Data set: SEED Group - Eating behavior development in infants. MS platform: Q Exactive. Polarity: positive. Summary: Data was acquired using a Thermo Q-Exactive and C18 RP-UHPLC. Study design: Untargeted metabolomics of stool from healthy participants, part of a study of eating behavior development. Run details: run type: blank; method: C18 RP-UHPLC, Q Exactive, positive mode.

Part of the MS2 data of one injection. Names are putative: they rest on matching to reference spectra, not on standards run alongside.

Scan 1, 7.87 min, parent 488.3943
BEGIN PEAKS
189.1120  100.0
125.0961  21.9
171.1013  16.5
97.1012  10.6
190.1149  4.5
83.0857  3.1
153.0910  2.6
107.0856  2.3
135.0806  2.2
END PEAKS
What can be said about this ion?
Ion formula C27H54NO6+; adduct and structure open.
Fragment ions: 97.1012 C7H13+; 125.0961 C8H13O+; 171.1013 C9H15O3+; 189.1120 C9H17O4+

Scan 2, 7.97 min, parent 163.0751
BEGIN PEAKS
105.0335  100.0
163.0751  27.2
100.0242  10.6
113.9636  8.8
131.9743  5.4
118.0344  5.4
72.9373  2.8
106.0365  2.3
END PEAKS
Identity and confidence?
Ion formula C10H11O2+; adduct and structure open.
Fragment ions: 105.0335 C7H5O+ (C3H6O lost); 163.0751 C10H11O2+ (precursor)

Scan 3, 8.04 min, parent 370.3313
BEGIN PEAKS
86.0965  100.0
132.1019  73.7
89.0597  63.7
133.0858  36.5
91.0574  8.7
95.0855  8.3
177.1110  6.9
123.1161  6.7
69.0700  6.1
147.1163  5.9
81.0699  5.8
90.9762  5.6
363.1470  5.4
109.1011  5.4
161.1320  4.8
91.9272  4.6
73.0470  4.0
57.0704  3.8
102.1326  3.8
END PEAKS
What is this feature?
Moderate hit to Leu-C16:0, C(=O)(O)C(CC(C)C)NC(=O)CCCCCCCCCCCCCCC; C22H43NO3 as [M+H]+. The formula is firmer than the structure. The spectrum does not place double bonds or branches.
Fragment ions: 57.0704 C4H9+; 69.0700 C5H9+; 81.0699 C6H9+; 86.0965 C5H12N+; 95.0855 C7H11+; 109.1011 C8H13+; 123.1161 C9H15+; 132.1019 C6H14NO2+; 147.1163 C11H15+

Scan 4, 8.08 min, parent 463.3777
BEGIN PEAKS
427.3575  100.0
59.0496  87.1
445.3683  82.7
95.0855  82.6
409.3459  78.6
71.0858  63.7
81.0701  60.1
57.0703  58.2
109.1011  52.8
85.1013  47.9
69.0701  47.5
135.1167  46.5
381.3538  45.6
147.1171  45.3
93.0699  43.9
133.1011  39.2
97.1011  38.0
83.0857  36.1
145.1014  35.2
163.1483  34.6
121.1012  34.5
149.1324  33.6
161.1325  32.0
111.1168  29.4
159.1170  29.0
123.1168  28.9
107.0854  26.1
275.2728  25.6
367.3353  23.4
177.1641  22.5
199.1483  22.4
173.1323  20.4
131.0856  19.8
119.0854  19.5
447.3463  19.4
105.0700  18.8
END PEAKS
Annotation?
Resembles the [M+H]+ spectrum of cholestan-6-oxo-3,5-diol (LMST01010126) (CC(C)CCCC(C)C1CCC2C3CC(=O)C4(O)CC(O)CCC4(C)C3CCC12C, m/z 419.3520); the precursor differs by +C2H4O. That gives C29H50O4 ([M+H]+). The formula is firmer than the structure.
Fragment ions: 57.0703 C4H9+; 69.0701 C5H9+; 71.0858 C5H11+; 81.0701 C6H9+; 83.0857 C6H11+; 85.1013 C6H13+; 93.0699 C7H9+; 95.0855 C7H11+; 97.1011 C7H13+; 105.0700 C8H9+; 107.0854 C8H11+; 109.1011 C8H13+; 111.1168 C8H15+; 119.0854 C9H11+; 121.1012 C9H13+; 123.1168 C9H15+; 131.0856 C10H11+; 133.1011 C10H13+; 135.1167 C10H15+; 145.1014 C11H13+; 147.1171 C11H15+; 149.1324 C11H17+; 159.1170 C12H15+; 161.1325 C12H17+; 173.1323 C13H17+; 199.1483 C15H19+; 409.3459 C29H45O+ (3 H2O lost); 427.3575 C29H47O2+ (2 H2O lost); 445.3683 C29H49O3+ (H2O lost)

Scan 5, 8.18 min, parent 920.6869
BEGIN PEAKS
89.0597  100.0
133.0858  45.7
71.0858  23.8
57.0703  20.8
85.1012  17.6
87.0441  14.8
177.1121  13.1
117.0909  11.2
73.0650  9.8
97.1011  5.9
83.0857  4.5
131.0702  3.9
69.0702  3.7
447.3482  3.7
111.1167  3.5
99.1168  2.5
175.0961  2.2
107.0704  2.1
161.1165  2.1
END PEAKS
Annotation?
C46H98NO16+; most likely C46H94O16 as [M+NH4]+. No structure assigned. Class: Organooxygen compounds.
Fragment ions: 57.0703 C4H9+; 71.0858 C5H11+; 73.0650 C4H9O+; 83.0857 C6H11+; 85.1012 C6H13+; 87.0441 C4H7O2+; 89.0597 C4H9O2+; 97.1011 C7H13+; 117.0909 C6H13O2+; 133.0858 C6H13O3+; 177.1121 C8H17O4+

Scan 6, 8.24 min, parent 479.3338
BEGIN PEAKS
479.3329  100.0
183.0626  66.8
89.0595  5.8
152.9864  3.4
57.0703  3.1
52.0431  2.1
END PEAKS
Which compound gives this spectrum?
Ion formula C26H48NaO6+; adduct and structure open.
Fragment ions: 57.0703 C4H9+; 183.0626 C7H12NaO4+; 479.3329 C26H48NaO6+ (precursor)

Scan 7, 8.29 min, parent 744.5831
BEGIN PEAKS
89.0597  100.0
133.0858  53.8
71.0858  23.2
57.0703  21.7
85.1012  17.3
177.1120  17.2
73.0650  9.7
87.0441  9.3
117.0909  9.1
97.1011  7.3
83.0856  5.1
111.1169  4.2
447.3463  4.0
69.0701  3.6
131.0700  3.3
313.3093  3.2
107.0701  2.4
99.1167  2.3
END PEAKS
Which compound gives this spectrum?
C38H82NO12+; most likely C38H78O12 as [M+NH4]+. No structure assigned.
Candidates for C38H78O12 [M+NH4]+, with the chance of each: CCCCCCCCCCCCCCCCOCCOCCOCCOCCOCCOCCOCCOCCOCCOCCOCCO: 0.44; none of these: 0.56
Fragment ions: 57.0703 C4H9+; 71.0858 C5H11+; 73.0650 C4H9O+; 83.0856 C6H11+; 85.1012 C6H13+; 87.0441 C4H7O2+; 89.0597 C4H9O2+; 97.1011 C7H13+; 111.1169 C8H15+; 117.0909 C6H13O2+; 133.0858 C6H13O3+; 177.1120 C8H17O4+

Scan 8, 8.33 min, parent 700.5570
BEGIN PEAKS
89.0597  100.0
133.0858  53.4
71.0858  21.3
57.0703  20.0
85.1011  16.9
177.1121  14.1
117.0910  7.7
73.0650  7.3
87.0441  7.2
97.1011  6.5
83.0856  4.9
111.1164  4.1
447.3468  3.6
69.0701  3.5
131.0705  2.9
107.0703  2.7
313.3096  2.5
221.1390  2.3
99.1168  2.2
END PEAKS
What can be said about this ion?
C36H78NO11+; most likely C36H74O11 as [M+NH4]+. No structure assigned.
Candidates for C36H74O11 [M+NH4]+, with the chance of each: CCCCCCCCCCCCCCCCOCCOCCOCCOCCOCCOCCOCCOCCOCCOCCO: 0.50; none of these: 0.50
Fragment ions: 57.0703 C4H9+; 71.0858 C5H11+; 73.0650 C4H9O+; 83.0856 C6H11+; 85.1011 C6H13+; 87.0441 C4H7O2+; 89.0597 C4H9O2+; 97.1011 C7H13+; 111.1164 C8H15+; 117.0910 C6H13O2+; 133.0858 C6H13O3+; 177.1121 C8H17O4+

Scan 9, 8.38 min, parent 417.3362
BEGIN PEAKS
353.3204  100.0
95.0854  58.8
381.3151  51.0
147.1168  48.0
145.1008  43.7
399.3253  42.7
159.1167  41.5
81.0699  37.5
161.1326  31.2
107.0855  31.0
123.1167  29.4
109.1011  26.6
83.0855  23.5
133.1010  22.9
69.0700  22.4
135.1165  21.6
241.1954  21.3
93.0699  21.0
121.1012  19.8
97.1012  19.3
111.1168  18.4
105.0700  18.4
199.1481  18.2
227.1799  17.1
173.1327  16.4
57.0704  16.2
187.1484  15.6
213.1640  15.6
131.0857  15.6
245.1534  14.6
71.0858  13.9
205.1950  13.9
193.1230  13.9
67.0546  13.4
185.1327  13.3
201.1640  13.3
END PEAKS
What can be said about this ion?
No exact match. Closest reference: 7alpha-Hydroxycholesterol, CC(C)CCCC(C)C1CCC2C3C(O)C=C4CC(O)CCC4(C)C3CCC12C ([M+H-H2O]+ 385.3465), shifted by +31.9898 (+O2). That gives C27H45O3+. Likely change: two more oxygens. The scaffold is a hypothesis.
Fragment ions: 57.0704 C4H9+; 67.0546 C5H7+; 69.0700 C5H9+; 71.0858 C5H11+; 81.0699 C6H9+; 83.0855 C6H11+; 93.0699 C7H9+; 95.0854 C7H11+; 97.1012 C7H13+; 105.0700 C8H9+; 107.0855 C8H11+; 109.1011 C8H13+; 111.1168 C8H15+; 121.1012 C9H13+; 123.1167 C9H15+; 131.0857 C10H11+; 133.1010 C10H13+; 135.1165 C10H15+; 145.1008 C11H13+; 147.1168 C11H15+; 159.1167 C12H15+; 161.1326 C12H17+; 173.1327 C13H17+; 185.1327 C14H17+; 187.1484 C14H19+; 193.1230 C12H17O2+; 199.1481 C15H19+; 201.1640 C15H21+; 205.1950 C15H25+; 213.1640 C16H21+; 227.1799 C17H23+; 241.1954 C18H25+; 245.1534 C16H21O2+; 399.3253 C27H43O2+ (H2O lost)

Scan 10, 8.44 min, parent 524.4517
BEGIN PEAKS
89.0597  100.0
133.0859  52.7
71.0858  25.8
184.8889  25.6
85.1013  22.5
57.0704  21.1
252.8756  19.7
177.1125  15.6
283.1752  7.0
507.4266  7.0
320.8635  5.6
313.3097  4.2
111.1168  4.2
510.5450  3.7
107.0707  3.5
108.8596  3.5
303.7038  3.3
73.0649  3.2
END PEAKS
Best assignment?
C28H62NO7+; most likely C28H58O7 as [M+NH4]+. No structure assigned. Class: Organooxygen compounds.
Candidates for C28H58O7 [M+NH4]+, with the chance of each: CCCCCCCCCCCCCCCCOCCOCCOCCOCCOCCOCCO: 0.49; none of these: 0.51
Fragment ions: 57.0704 C4H9+; 71.0858 C5H11+; 85.1013 C6H13+; 111.1168 C8H15+; 283.1752 C12H27O7+; 507.4266 C28H59O7+ (NH3 lost)

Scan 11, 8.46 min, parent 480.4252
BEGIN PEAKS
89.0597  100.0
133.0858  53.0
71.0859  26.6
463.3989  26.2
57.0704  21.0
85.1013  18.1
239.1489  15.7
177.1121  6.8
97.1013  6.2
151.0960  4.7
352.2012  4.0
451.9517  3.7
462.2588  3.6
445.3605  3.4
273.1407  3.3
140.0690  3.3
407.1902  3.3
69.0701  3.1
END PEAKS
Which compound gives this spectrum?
C26H58NO6+; most likely C26H54O6 as [M+NH4]+. No structure assigned.
Candidates for C26H54O6 [M+NH4]+, with the chance of each: 2-[2-[2-[2-(2-hexadecoxyethoxy)ethoxy]ethoxy]ethoxy]ethanol, CCCCCCCCCCCCCCCCOCCOCCOCCOCCOCCO: 0.48; none of these: 0.52
Fragment ions: 57.0704 C4H9+; 71.0859 C5H11+; 85.1013 C6H13+; 97.1013 C7H13+; 151.0960 C6H15O4+; 239.1489 C10H23O6+; 463.3989 C26H55O6+ (NH3 lost)

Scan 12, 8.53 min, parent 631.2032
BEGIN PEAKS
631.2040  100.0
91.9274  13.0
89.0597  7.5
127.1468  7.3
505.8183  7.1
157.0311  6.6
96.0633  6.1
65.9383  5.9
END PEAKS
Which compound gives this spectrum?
Unknown.
